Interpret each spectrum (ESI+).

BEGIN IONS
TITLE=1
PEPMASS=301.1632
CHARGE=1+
271.1483 19
240.1250 8
239.1261 41
226.1080 11
225.1106 93
207.0981 20
195.0985 29 C7H11N6O+ (C4H10O3 lost)
177.0884 15 C9H11N3O+•
164.0781 10
163.0726 100 C6H7N6+ (C5H14O4 lost)
END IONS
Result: Likely formula C11H20N6O4 ([M+H]+, ion C11H21N6O4+). Estimated probability 0.90. It comes off at 2.0 min.
Candidates, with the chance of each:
- COCNc1nc(N(CO)COC)nc(N(CO)COC)n1 as [M+H-H2O]+ (0.18)
- COCNc1nc(NC(C)=O)nc(N(COC)COC)n1 as [M+H]+ (0.07)
- COCN(CO)c1nc(NCO)nc(N(COC)COC)n1 as [M+H-H2O]+ (0.06)
- COCNc1nc(N(C)COC)nc(N(C=O)COC)n1 as [M+H]+ (0.04)
- not listed (0.65)

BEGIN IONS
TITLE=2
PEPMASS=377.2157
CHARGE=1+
345.1939 15
315.1790 18
283.1514 99 C11H19N6O3+ (C3H10O3 lost)
269.1374 64 C12H19N3O4+•
239.1254 100 C11H17N3O3+•
208.0970 15 C11H14NO3+ (C3H15N5O3 lost)
207.0998 62
178.0917 13
177.0855 46
163.0721 54
END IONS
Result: [M+H]+ of C14H28N6O6: COCN(CO)c1nc(N(COC)COC)nc(N(COC)COC)n1. Class: Organonitrogen compounds. Estimated probability 0.91. It comes off at 2.5 min.
Candidates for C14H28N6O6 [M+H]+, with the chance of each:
- COCN(CO)c1nc(N(COC)COC)nc(N(COC)COC)n1 (0.91)
- not listed (0.09)

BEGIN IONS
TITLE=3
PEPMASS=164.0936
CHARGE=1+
121.0440 23
120.0738 4
120.0421 100 C5H4N4+•
119.0351 10 C5H3N4+ (C2H7N lost)
112.8417 4
END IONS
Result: Likely formula C7H9N5 ([M+H]+, ion C7H10N5+). Estimated probability 0.98. It comes off at 0.6 min.
Candidates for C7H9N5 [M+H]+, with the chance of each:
- 6-dimethylaminopurine, CN(C)c1ncnc2nc[nH]c12 (0.48)
- N,N-dimethylpurin-4-amine, CN(C)C12N=CN=CC1=NC=N2 (0.08)
- N-ethylpurin-4-amine, CCNC12N=CN=CC1=NC=N2 (0.05)
- not listed (0.39)

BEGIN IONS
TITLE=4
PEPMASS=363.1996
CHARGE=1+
239.1513 6 C11H19N4O2+ (C2H8N2O4 lost)
239.1249 10 C8H19N2O6+ (C5H8N4 lost)
225.1132 10
207.1013 8
196.0942 5
195.1007 17
177.1119 5
165.0846 11
164.0760 4
163.0738 100
END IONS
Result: Likely formula C13H26N6O6 ([M+H]+, ion C13H27N6O6+). Class: Organonitrogen compounds. Estimated probability 0.91. It comes off at 2.3 min.
Candidates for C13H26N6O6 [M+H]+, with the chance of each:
- COCN(CO)c1nc(N(CO)COC)nc(N(COC)COC)n1 (0.47)
- COCN(COC)c1nc(N(CO)CO)nc(N(COC)COC)n1 (0.21)
- COCN(CO)c1nc(N(COC)COC)nc(N(CO)C(C)O)n1 (0.03)
- not listed (0.29)

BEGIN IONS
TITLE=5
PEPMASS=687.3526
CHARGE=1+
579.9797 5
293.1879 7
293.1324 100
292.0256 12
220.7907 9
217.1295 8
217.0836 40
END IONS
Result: Likely formula C12H24N6O5 ([2M+Na]+, ion C24H48N12NaO10+). This ion alone may not settle the call. Estimated probability 0.91. It comes off at 2.2 min.

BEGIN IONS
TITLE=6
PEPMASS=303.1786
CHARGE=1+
271.1532 11
241.1410 3
196.1015 9
195.0989 100 C9H13N3O2+•
166.0889 4
165.0875 39
END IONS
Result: Composition C11H23N6O4+; not identified further. Estimated probability 0.90. It comes off at 2.0 min.

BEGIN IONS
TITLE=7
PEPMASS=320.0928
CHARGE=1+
320.0896 22 precursor
306.0667 17
305.0690 46 C18H11NO4+•
276.0668 100 C17H10NO3+ (C2H4O lost)
275.9620 7
263.0569 8
258.0894 9 C18H12NO+ (CH2O3 lost)
248.0676 10
195.0640 8
128.0461 12
END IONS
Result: Composition C19H14NO4+; not identified further. Estimated probability 0.97. It comes off at 4.0 min.

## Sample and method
Species: Salinispora vitiensis
Instrument: 6520 Quadrupole Time-of-Flight LC/MS
Study design: Twenty-one Salinispora strains were grown in A1 medium in triplicate and extracted with ethyl acetate after 7 and 12 days of culture. The study profiles chemical diversity (chemotyping) across species and strains, with medium blanks as controls.
Run details: strain: CNS_801; medium: A1 medium; time: day 12; setting: isolation site: Fiji; extract: ethyl acetate
Dataset: Salinispora chemotyping project
MassIVE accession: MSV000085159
